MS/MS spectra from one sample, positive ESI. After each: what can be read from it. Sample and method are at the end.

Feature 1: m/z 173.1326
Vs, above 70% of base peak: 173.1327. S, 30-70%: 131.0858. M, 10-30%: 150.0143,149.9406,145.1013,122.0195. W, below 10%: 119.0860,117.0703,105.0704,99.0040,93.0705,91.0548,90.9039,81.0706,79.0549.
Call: Fragment formulas: 145.1013 C11H13+, 131.0858 C10H11+, 117.0703 C9H9+. The ion is C13H17+. Observed at 4.9 min.
Ranked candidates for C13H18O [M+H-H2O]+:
- 1,4,4-trimethyl-2,3-dihydronaphthalen-1-ol, CC1(C)CCC(C)(O)c2ccccc21: 0.09
- 2-(5,6,7,8-tetrahydronaphthalen-2-yl)propan-2-ol, CC(C)(O)c1ccc2c(c1)CCCC2: 0.04
- 2-(5,6,7,8-tetrahydronaphthalen-1-yl)propan-2-ol, CC(C)(O)c1cccc2c1CCCC2: 0.03
- something else: 0.84

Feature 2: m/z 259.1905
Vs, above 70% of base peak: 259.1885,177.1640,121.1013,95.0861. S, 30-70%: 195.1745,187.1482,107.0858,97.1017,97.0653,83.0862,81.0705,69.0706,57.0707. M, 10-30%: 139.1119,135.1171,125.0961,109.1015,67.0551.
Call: Fragment formulas: 195.1745 C13H23O+, 177.1640 C13H21+, 121.1013 C9H13+, 97.1017 C7H13+, 95.0861 C7H11+, 81.0705 C6H9+. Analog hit: Brassylic acid | O=C(O)CCCCCCCCCCCC(=O)O | [M+H]+ | delta +14.0157 | +CH2. Formula C14H26O4, [M+H]+. Most simply one more CH2 (methylated form or homolog), position undetermined. The link is tentative. Observed at 5.3 min.

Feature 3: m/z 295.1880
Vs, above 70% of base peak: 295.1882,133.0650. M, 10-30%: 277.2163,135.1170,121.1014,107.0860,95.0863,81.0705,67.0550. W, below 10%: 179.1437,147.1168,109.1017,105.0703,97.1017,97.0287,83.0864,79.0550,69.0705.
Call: Likely formula C15H28O4 ([M+Na]+, ion C15H28NaO4+). Class: Fatty Acyls. Another ion of the same compound would help confirm this. Observed at 5.6 min.

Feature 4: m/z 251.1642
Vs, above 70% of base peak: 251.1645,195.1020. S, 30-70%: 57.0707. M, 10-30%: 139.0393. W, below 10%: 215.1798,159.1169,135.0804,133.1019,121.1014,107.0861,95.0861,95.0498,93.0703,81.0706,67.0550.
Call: Likely formula C15H22O3 ([M+H]+, ion C15H23O3+). Observed at 5.7 min.
Ranked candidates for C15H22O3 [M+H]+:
- 3,5-Di-Tert-Butyl-4-Hydroxybenzoic Acid, CC(C)(C)c1cc(C(=O)O)cc(C(C)(C)C)c1O: 0.15
- something else: 0.85

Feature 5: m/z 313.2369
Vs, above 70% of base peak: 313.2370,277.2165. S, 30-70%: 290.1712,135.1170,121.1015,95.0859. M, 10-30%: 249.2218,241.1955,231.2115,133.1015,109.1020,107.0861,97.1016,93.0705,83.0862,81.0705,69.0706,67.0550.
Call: Assigned ions: 277.2165 C18H29O2+, 121.1015 C9H13+. The ion is C18H33O4+. Observed at 6.3 min.

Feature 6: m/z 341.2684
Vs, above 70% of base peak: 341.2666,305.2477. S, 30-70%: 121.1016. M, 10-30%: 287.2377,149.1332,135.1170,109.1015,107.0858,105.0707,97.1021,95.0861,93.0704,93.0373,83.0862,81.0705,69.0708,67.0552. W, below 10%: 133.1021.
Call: Tentative: 11-deoxy Prostaglandin F1-beta (C20H36O4, [M+H]+), CCCCCC(O)C=CC1CCC(O)C1CCCCCCC(=O)O, or a close isomer. (Lipids and lipid-like molecules / Fatty Acyls). Observed at 7.0 min.

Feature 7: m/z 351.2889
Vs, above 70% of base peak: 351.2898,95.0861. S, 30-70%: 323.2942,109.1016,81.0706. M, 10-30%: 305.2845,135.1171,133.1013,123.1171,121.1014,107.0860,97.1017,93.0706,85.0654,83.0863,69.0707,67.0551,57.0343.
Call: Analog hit: MG 18:1 | [M+H-H2O]+ | delta +12.0000 | +C. That gives C22H39O3+. The formula is firmer than the structure. Observed at 7.3 min.

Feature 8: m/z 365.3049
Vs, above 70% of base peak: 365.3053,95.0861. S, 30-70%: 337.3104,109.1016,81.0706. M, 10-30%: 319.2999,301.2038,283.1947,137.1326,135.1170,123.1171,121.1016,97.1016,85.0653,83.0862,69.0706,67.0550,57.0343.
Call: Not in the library, but it fragments like FA 20:3 offset by +58.0419 = +C3H6O. Ion C23H41O3+, neutral C23H40O3. The link is tentative. Observed at 7.6 min.

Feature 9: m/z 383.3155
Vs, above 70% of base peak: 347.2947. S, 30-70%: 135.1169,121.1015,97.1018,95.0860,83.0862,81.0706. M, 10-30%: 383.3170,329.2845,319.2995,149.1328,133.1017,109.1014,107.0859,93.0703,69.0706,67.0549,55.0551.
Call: Fragment formulas: 347.2947 C23H39O2+, 135.1169 C10H15+, 121.1015 C9H13+, 95.0860 C7H11+, 83.0862 C6H11+, 81.0706 C6H9+. The ion is C23H43O4+. Observed at 7.9 min.
Ranked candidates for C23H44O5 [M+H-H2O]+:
- 12-hydroxytricosanedioic acid, O=C(O)CCCCCCCCCCC(O)CCCCCCCCCCC(=O)O: 0.04
- something else: 0.96

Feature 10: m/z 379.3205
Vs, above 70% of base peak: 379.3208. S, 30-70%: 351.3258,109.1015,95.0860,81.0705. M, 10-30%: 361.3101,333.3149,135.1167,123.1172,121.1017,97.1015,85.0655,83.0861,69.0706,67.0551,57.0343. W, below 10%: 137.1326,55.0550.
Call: The ion is C24H43O3+. Observed at 8.0 min.

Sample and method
Species: Homo sapiens
Mass spectrometer: Q Exactive
Clinical group: Alzheimer's disease or chronic illness
Extract: methanol-water (4:1)
Method: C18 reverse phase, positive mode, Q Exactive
Material: cerebrospinal fluid
Data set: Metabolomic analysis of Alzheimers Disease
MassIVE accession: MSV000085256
